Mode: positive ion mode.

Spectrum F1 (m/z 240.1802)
strong (>30%): 103.0752 [C5H11O2+ loss of C5H15NO3]
medium (5-30%): 147.1013 [C7H15O3+ loss of C3H11NO2] 223.1538 [C10H23O5+ loss of NH3]
Result: Best structure, with high confidence: Tetraglyme, COCCOCCOCCOCCOC (C10H22O5, [M+NH4]+). Likely class: Organooxygen compounds. Confidence 0.97. tR 1.9 min.
Possible structures for C10H22O5 [M+NH4]+ (probability): Tetraglyme, COCCOCCOCCOCCOC 0.97 | something else 0.03

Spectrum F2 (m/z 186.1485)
strong (>30%): 81.0699 [C6H9+ loss of C4H11NO2] 123.1165 [C9H15+ loss of CH5NO2] 133.1008 [C10H13+ loss of 2 H2O + NH3]
medium (5-30%): 83.0855 [C6H11+ loss of C4H9NO2] 93.0697 [C7H9+ loss of C3H11NO2] 109.1009 [C8H13+ loss of C2H7NO2] 111.0803 [C7H11O+ loss of C3H9NO] 141.1270 [C9H17O+ loss of CH3NO] 151.1115 [C10H15O+ loss of H2O + NH3] 162.9750 169.1217 [C10H17O2+ loss of NH3] 186.1483 [C10H20NO2+ (precursor)]
Result: Composition C10H20NO2+; not identified further. Confidence 0.99. tR 2.4 min.

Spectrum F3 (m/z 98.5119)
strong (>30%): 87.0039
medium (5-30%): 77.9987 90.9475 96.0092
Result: Unassigned. tR 2.4 min.

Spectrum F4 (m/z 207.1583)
strong (>30%): 89.0596 [C4H9O2+ loss of C6H14O2]
medium (5-30%): 101.0960 [C6H13O+ loss of C4H10O3] 133.0856 [C6H13O3+ loss of C4H10O] 151.0962 [C6H15O4+ loss of C4H8]
weak (<5%): 83.0855 [C6H11+ loss of C4H12O4] 145.1217 [C8H17O2+ loss of C2H6O2] 165.1135
Result: Best structure, with high confidence: Triethylene glycol monobutyl ether, CCCCOCCOCCOCCO (C10H22O4, [M+H]+). Likely class: Organooxygen compounds. Confidence 0.98. tR 2.6 min.
Possible structures for C10H22O4 [M+H]+ (probability): Triethylene glycol monobutyl ether, CCCCOCCOCCOCCO 0.98 | something else 0.02

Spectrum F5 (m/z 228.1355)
strong (>30%): 98.9840 [H4O4P+ loss of C8H19N] 127.0152 [C2H8O4P+ loss of C6H15N] 155.0465 [C4H12O4P+ loss of C4H11N] 183.0777 [C6H16O4P+ loss of C2H7N]
Result: Likely formula C8H19O4P ([M+NH4]+, ion C8H23NO4P+). Likely class: Organic phosphoric acids and derivatives. Confidence 0.97. tR 2.6 min.
Possible structures for C8H19O4P [M+NH4]+ (probability): butyl diethyl phosphate, CCCCOP(=O)(OCC)OCC 0.40 | diethyl 2-methylpropyl phosphate, CCOP(=O)(OCC)OCC(C)C 0.03 | something else 0.57

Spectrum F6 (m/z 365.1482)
strong (>30%): 98.9840 [H4O4P+] 127.0152 [C2H8O4P+] 155.0465 [C4H12O4P+] 183.0778 [C6H16O4P+ loss of C6H15O4P]
Result: Composition C12H31O8P2+; not identified further. Likely class: Organic phosphoric acids and derivatives. Confidence 1.00. tR 2.6 min.

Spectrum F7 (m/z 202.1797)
strong (>30%): 83.0855 [C6H11+ loss of C5H13NO2] 149.1323 [C11H17+ loss of 2 H2O + NH3] 167.1428 [C11H19O+ loss of H2O + NH3]
medium (5-30%): 81.0699 [C6H9+ loss of C5H15NO2] 93.0697 [C7H9+ loss of C4H15NO2] 95.0854 [C7H11+ loss of C4H13NO2] 97.0646 [C6H9O+ loss of C5H15NO] 97.1011 [C7H13+ loss of C4H11NO2] 100.0755 [C5H10NO+ loss of C6H14O] 107.0853 [C8H11+ loss of C3H13NO2] 109.1011 [C8H13+ loss of C3H11NO2] 111.0802 [C7H11O+ loss of C4H13NO] 114.0912 [C6H12NO+ loss of C5H12O] 121.1009 [C9H13+ loss of C2H11NO2] 123.1165 [C9H15+ loss of C2H9NO2] 125.0959 [C8H13O+ loss of C3H11NO] 125.1323 [C9H17+ loss of C2H7NO2] 184.1692 [C11H22NO+ loss of H2O] 202.1795 [C11H24NO2+ (precursor)]
weak (<5%): 85.0647 [C5H9O+ loss of C6H15NO] 184.1329
Result: Composition C11H24NO2+; not identified further. Confidence 1.00. tR 2.8 min.

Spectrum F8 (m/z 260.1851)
strong (>30%): 81.0699 [C6H9+ loss of C7H17NO4] 95.0854 [C7H11+ loss of C6H15NO4] 161.1322 [C12H17+ loss of CH9NO4] 179.1427 [C12H19O+ loss of CH7NO3] 197.1532 [C12H21O2+ loss of CH5NO2] 214.1797 [C12H24NO2+ loss of CH2O2] 215.1640 [C12H23O3+ loss of CH3NO]
medium (5-30%): 83.0855 [C6H11+ loss of C7H15NO4] 85.0647 [C5H9O+ loss of C8H17NO3] 93.0696 [C7H9+ loss of C6H17NO4] 97.0646 [C6H9O+ loss of C7H17NO3] 97.1011 [C7H13+ loss of C6H13NO4] 99.0803 [C6H11O+ loss of C7H15NO3] 105.0697 [C8H9+ loss of C5H17NO4] 109.1010 [C8H13+ loss of C5H13NO4] 119.0854 [C9H11+ loss of C4H15NO4] 121.1010 [C9H13+ loss of C4H13NO4] 133.1008 [C10H13+ loss of C3H13NO4] 135.1165 [C10H15+ loss of C3H11NO4] 137.1321 [C10H17+ loss of C3H9NO4] 260.1849 [C13H26NO4+ (precursor)]
weak (<5%): 107.0853 [C8H11+ loss of C5H15NO4] 111.0801 [C7H11O+ loss of C6H15NO3]
Result: Composition C13H26NO4+; not identified further. Confidence 0.99. tR 2.8 min.

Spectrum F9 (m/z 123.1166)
strong (>30%): 79.0179 81.0699 [C6H9+ loss of C3H6] 123.1166 [C9H15+ (precursor)]
medium (5-30%): 79.0543 [C6H7+ loss of C3H8] 88.0230 95.0490 95.0602 95.0854 [C7H11+ loss of C2H4]
Result: Composition C9H15+; not identified further. Confidence 1.00. tR 2.9 min.

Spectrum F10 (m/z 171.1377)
strong (>30%): 83.0855 [C6H11+ loss of C4H8O2] 88.9525 89.0708 115.0751 [C6H11O2+ loss of C4H8] 125.1322 [C9H17+ loss of CH2O2] 171.1373 [C10H19O2+ (precursor)]
medium (5-30%): 85.1012 [C6H13+ loss of C4H6O2] 87.0803 [C5H11O+ loss of C5H8O] 93.0697 [C7H9+ loss of C3H10O2] 95.0855 [C7H11+ loss of C3H8O2] 97.0647 [C6H9O+ loss of C4H10O] 97.1009 [C7H13+ loss of C3H6O2] 101.0595 [C5H9O2+ loss of C5H10] 101.0959 [C6H13O+ loss of C4H6O] 106.9630 107.0853 [C8H11+ loss of C2H8O2] 109.1009 [C8H13+ loss of C2H6O2] 111.0801 [C7H11O+ loss of C3H8O] 124.9736 129.0907 [C7H13O2+ loss of C3H6] 135.1169 [C10H15+ loss of 2 H2O] 147.9445 147.9693 153.1274 [C10H17O+ loss of H2O] 165.9791
Result: Likely formula C10H18O2 ([M+H]+, ion C10H19O2+). Confidence 0.97. tR 2.9 min.

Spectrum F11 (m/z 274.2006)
strong (>30%): 88.0756 95.0853 [C7H11+ loss of C7H17NO4] 109.1009 [C8H13+ loss of C6H15NO4] 175.1478 [C13H19+ loss of CH9NO4] 193.1583 [C13H21O+ loss of CH7NO3] 211.1687 [C13H23O2+ loss of CH5NO2] 228.1957 [C13H26NO2+ loss of CH2O2] 229.1794 [C13H25O3+ loss of CH3NO]
medium (5-30%): 79.0544 [C6H7+ loss of C8H21NO4] 81.0699 [C6H9+ loss of C8H19NO4] 83.0855 [C6H11+ loss of C8H17NO4] 93.0697 [C7H9+ loss of C7H19NO4] 97.0648 [C6H9O+ loss of C8H19NO3] 97.1011 [C7H13+ loss of C7H15NO4] 111.0801 [C7H11O+ loss of C7H17NO3] 119.0851 [C9H11+ loss of C5H17NO4] 123.0440 [C7H7O2+ loss of C7H21NO2] 133.1008 [C10H13+ loss of C4H15NO4] 135.0437 [C8H7O2+ loss of C6H21NO2] 135.1164 [C10H15+ loss of C4H13NO4] 137.0957 [C9H13O+ loss of C5H15NO3] 147.1165 [C11H15+ loss of C3H13NO4] 149.1324 [C11H17+ loss of C3H11NO4] 151.1477 [C11H19+ loss of C3H9NO4] 232.9274 250.9375 256.0587 274.1996 [C14H28NO4+ (precursor)]
Result: Composition C14H28NO4+; not identified further. Confidence 1.00. tR 3.1 min.

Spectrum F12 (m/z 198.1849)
strong (>30%): 83.0856 [C6H11+ loss of C6H13NO] 97.1011 [C7H13+ loss of C5H11NO] 163.1479 [C12H19+ loss of H2O + NH3] 181.1585 [C12H21O+ loss of NH3] 198.1849 [C12H24NO+ (precursor)]
medium (5-30%): 81.0700 [C6H9+ loss of C6H15NO] 86.0236 86.0601 [C4H8NO+ loss of C8H16] 93.0698 [C7H9+ loss of C5H15NO] 95.0855 [C7H11+ loss of C5H13NO] 97.0646 [C6H9O+ loss of C6H15N] 100.0754 [C5H10NO+ loss of C7H14] 107.0854 [C8H11+ loss of C4H13NO] 109.1011 [C8H13+ loss of C4H11NO] 111.0802 [C7H11O+ loss of C5H13N] 114.0913 [C6H12NO+ loss of C6H12] 121.1010 [C9H13+ loss of C3H11NO] 123.1167 [C9H15+ loss of C3H9NO] 125.0961 [C8H13O+ loss of C4H11N] 128.1068 [C7H14NO+ loss of C5H10] 133.9678 135.1168 [C10H15+ loss of C2H9NO] 139.1113 [C9H15O+ loss of C3H9N] 139.1481 [C10H19+ loss of C2H5NO] 156.1746
weak (<5%): 151.9782
Result: Level 3: related to the [M+H-H2O]+ ion of 3-hydroxylauric acid, CCCCCCCCCC(O)CC(=O)O, with +HN -O (-0.9840 Da). Ion formula C12H24NO+. Probably O replaced by NH (such as acid to amide); the site is not known. tR 3.4 min.

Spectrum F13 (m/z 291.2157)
strong (>30%): 99.0802 [C6H11O+ loss of C9H20O4] 115.0751 [C6H11O2+ loss of C9H20O3] 157.1221 [C9H17O2+ loss of C6H14O3]
medium (5-30%): 81.0699 [C6H9+] 97.0647 [C6H9O+ loss of C9H22O4] 101.0959 [C6H13O+ loss of C9H18O4] 117.0907 [C6H13O2+ loss of C9H18O3] 291.2160 [C15H31O5+ (precursor)]
weak (<5%): 87.0440 [C4H7O2+]
Result: Composition C15H31O5+; not identified further. Confidence 0.99. tR 3.5 min.

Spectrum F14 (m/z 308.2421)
strong (>30%): 99.0802 [C6H11O+] 115.0751 [C6H11O2+ loss of C9H23NO3] 157.1221 [C9H17O2+ loss of C6H17NO3] 291.2156 [C15H31O5+ loss of NH3]
medium (5-30%): 81.0699 [C6H9+] 97.0647 [C6H9O+] 101.0959 [C6H13O+] 117.0907 [C6H13O2+ loss of C9H21NO3] 175.1325 [C9H19O3+ loss of C6H15NO2]
Result: Likely formula C15H30O5 ([M+NH4]+, ion C15H34NO5+). Confidence 0.92. tR 3.5 min.

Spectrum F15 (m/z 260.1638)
strong (>30%): 129.0696 [C10H9+ loss of C6H13NO2] 207.1165 [C16H15+ loss of 2 H2O + NH3]
medium (5-30%): 141.0695 [C11H9+ loss of C5H13NO2] 179.0847 [C14H11+ loss of C2H11NO2] 181.1008 [C14H13+ loss of C2H9NO2] 183.1163 [C14H15+ loss of C2H7NO2] 225.1273 [C16H17O+ loss of H2O + NH3]
Result: Composition C16H22NO2+; not identified further. Confidence 1.00. tR 3.7 min.

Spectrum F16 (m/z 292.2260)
strong (>30%): 107.0854 [C8H11+ loss of C10H19NO2] 170.1172 [C9H16NO2+ loss of C9H14] 275.2000 [C18H27O2+ loss of NH3]
medium (5-30%): 79.0543 [C6H7+] 81.0701 [C6H9+] 85.1011 [C6H13+] 91.0541 [C7H7+] 93.0697 [C7H9+ loss of C11H21NO2] 95.0855 [C7H11+ loss of C11H19NO2] 97.1010 [C7H13+ loss of C11H17NO2] 107.0491 [C7H7O+ loss of C11H23NO] 113.0959 [C7H13O+ loss of C11H17NO] 119.0856 [C9H11+ loss of C9H19NO2] 121.1008 [C9H13+ loss of C9H17NO2] 124.1122 [C8H14N+ loss of C10H16O2] 125.0958 [C8H13O+ loss of C10H17NO] 133.1011 [C10H13+ loss of C8H17NO2] 135.0802 [C9H11O+ loss of C9H19NO] 142.1226 [C8H16NO+ loss of C10H14O] 145.1009 [C11H13+ loss of C7H17NO2] 147.1168 [C11H15+ loss of C7H15NO2] 149.0957 [C10H13O+ loss of C8H17NO] 153.0907 [C9H13O2+ loss of C9H17N] 163.1116 [C11H15O+ loss of C7H15NO] 165.1272 [C11H17O+ loss of C7H13NO] 257.1892 [C18H25O+ loss of H2O + NH3] 269.0726 292.2261 [C18H30NO2+ (precursor)]
Result: Composition C18H30NO2+; not identified further. Confidence 0.99. tR 3.7 min.

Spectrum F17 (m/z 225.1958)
strong (>30%): 180.1743 [C12H22N+ loss of CH3NO]
medium (5-30%): 81.0699 [C6H9+ loss of C7H16N2O] 93.0698 [C7H9+ loss of C6H16N2O] 95.0854 [C7H11+ loss of C6H14N2O] 107.0853 [C8H11+ loss of C5H14N2O] 110.0963 [C7H12N+ loss of C6H13NO] 121.1010 [C9H13+ loss of C4H12N2O] 124.1118 [C8H14N+ loss of C5H11NO] 138.1274 [C9H16N+ loss of C4H9NO] 163.1480 [C12H19+ loss of CH6N2O] 190.1589 [C13H20N+ loss of H2O + NH3] 208.1692 [C13H22NO+ loss of NH3] 220.0931 225.1967 [C13H25N2O+ (precursor)]
weak (<5%): 96.0806 [C6H10N+ loss of C7H15NO]
Result: Likely formula C13H24N2O ([M+H]+, ion C13H25N2O+). Confidence 0.73. tR 3.7 min.

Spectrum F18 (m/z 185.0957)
strong (>30%): 167.0852 [C13H11+ loss of H2O] 185.0957 [C13H13O+ (precursor)]
medium (5-30%): 84.9597 129.0695 [C10H9+ loss of C3H4O] 152.0617 [C12H8+•] 157.1010 [C12H13+ loss of CO] 165.0696
weak (<5%): 79.0542 [C6H7+ loss of C7H6O] 91.0542 [C7H7+ loss of C6H6O] 102.9701 107.0489 [C7H7O+ loss of C6H6] 114.9559 116.9717 120.9806 132.9663 142.0775 143.9967 162.0070 166.0774
Result: Composition C13H13O+; not identified further. Confidence 0.99. tR 3.8 min.

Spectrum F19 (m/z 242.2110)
strong (>30%): 81.0699 [C6H9+ loss of C8H19NO2] 83.0855 [C6H11+ loss of C8H17NO2] 95.0854 [C7H11+ loss of C7H17NO2] 97.1010 [C7H13+ loss of C7H15NO2] 109.1010 [C8H13+ loss of C6H15NO2] 123.1166 [C9H15+ loss of C5H13NO2] 179.1791 [C13H23+ loss of CH5NO2] 189.1634 [C14H21+ loss of 2 H2O + NH3] 242.2109 [C14H28NO2+ (precursor)]
medium (5-30%): 85.0648 [C5H9O+ loss of C9H19NO] 93.0698 [C7H9+ loss of C7H19NO2] 107.0854 [C8H11+ loss of C6H17NO2] 111.0802 [C7H11O+ loss of C7H17NO] 111.1167 [C8H15+ loss of C6H13NO2] 115.1116 [C7H15O+ loss of C7H13NO] 119.0853 [C9H11+ loss of C5H17NO2] 121.1009 [C9H13+ loss of C5H15NO2] 125.0959 [C8H13O+ loss of C6H15NO] 133.1009 [C10H13+ loss of C4H15NO2] 137.1321 [C10H17+ loss of C4H11NO2] 147.1165 [C11H15+ loss of C3H13NO2] 149.1323 [C11H17+ loss of C3H11NO2] 161.1322 [C12H17+ loss of C2H11NO2] 197.1895 [C13H25O+ loss of CH3NO] 207.1740 [C14H23O+ loss of H2O + NH3] 225.1844 [C14H25O2+ loss of NH3]
weak (<5%): 79.0543 [C6H7+ loss of C8H21NO2] 101.0960 [C6H13O+ loss of C8H15NO]
Result: Composition C14H28NO2+; not identified further. Confidence 1.00. tR 3.9 min.

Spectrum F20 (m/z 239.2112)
strong (>30%): 194.1899 [C13H24N+ loss of CH3NO]
medium (5-30%): 81.0700 [C6H9+ loss of C8H18N2O] 93.0699 [C7H9+ loss of C7H18N2O] 95.0854 [C7H11+ loss of C7H16N2O] 107.0854 [C8H11+ loss of C6H16N2O] 109.1010 [C8H13+ loss of C6H14N2O] 121.1010 [C9H13+ loss of C5H14N2O] 124.1123 [C8H14N+ loss of C6H13NO] 133.1009 138.1272 [C9H16N+ loss of C5H11NO] 152.1428 [C10H18N+ loss of C4H9NO] 175.1472 [C13H19+ loss of CH8N2O] 203.1793 204.1742 [C14H22N+ loss of H2O + NH3] 221.1532 222.1855 [C14H24NO+ loss of NH3] 239.2108 [C14H27N2O+ (precursor)]
weak (<5%): 79.0545 [C6H7+ loss of C8H20N2O] 89.0598 91.0541 [C7H7+ loss of C7H20N2O] 97.1010 [C7H13+ loss of C7H14N2O] 110.0962 [C7H12N+ loss of C7H15NO] 127.0386 135.1166 [C10H15+ loss of C4H12N2O] 147.1160 [C11H15+ loss of C3H12N2O] 149.1328 [C11H17+ loss of C3H10N2O]
Result: Composition C14H27N2O+; not identified further. Confidence 0.99. tR 4.1 min.

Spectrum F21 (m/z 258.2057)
strong (>30%): 226.1799 [C13H24NO2+ loss of CH4O]
medium (5-30%): 81.0699 [C6H9+ loss of C8H19NO3] 83.0855 [C6H11+ loss of C8H17NO3] 95.0854 [C7H11+ loss of C7H17NO3] 107.0853 [C8H11+ loss of C6H17NO3] 121.1011 [C9H13+ loss of C5H15NO3] 163.1479 [C12H19+ loss of C2H9NO3] 173.1323 [C13H17+ loss of CH11NO3] 180.1744 [C12H22N+ loss of C2H6O3] 181.1584 [C12H21O+ loss of C2H7NO2]
weak (<5%): 97.1010 [C7H13+ loss of C7H15NO3] 208.1694 [C13H22NO+ loss of CH6O2]
Result: Composition C14H28NO3+; not identified further. Likely class: Fatty Acyls. Confidence 1.00. tR 4.1 min.

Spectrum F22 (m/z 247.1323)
strong (>30%): 124.0866 128.1068 171.0800 [C12H11O+ loss of C3H8O2]
medium (5-30%): 86.0601 91.0539 [C7H7+ loss of C8H12O3] 98.0723 100.0756 114.0913 128.0619 129.0697 [C10H9+ loss of C5H10O3] 131.0484 [C9H7O+ loss of C6H12O2] 142.1221 143.0855 [C11H11+ loss of C4H8O3] 171.1613 189.0909 [C12H13O2+ loss of C3H6O]
Result: Composition C15H19O3+; not identified further. Confidence 0.92. tR 4.1 min.

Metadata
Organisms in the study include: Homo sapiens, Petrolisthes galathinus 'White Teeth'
Instrument: Q Exactive
Method: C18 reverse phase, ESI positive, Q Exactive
Extract: methanol-water (1:1)
Project: phase2 1000 teeth
